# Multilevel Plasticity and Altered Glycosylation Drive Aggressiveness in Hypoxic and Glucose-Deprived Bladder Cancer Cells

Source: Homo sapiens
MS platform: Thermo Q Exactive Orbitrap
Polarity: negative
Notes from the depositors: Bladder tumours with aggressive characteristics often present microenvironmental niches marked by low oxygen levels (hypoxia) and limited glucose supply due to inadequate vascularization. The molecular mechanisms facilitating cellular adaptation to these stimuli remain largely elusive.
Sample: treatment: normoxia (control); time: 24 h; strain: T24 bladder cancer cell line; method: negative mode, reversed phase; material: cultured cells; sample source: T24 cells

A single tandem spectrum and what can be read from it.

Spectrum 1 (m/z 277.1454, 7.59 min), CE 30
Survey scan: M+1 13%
m/z=56.9671, y=4
m/z=61.9871, y=7
m/z=100.1198, y=4
m/z=107.0495, y=5, label=C7H7O-
m/z=114.9879, y=7
m/z=121.0285, y=38, label=C7H5O2-
m/z=127.1122, y=60, label=C8H15O-
m/z=130.9831, y=8
m/z=134.0366, y=100
m/z=147.0085, y=10
m/z=158.9789, y=8
m/z=164.8926, y=7
m/z=164.9369, y=5
m/z=205.9488, y=5
m/z=226.2112, y=5
m/z=277.1457, y=31, label=precursor
Assignment: Likely formula C16H22O4 ([M-H]-, ion C16H21O4-).
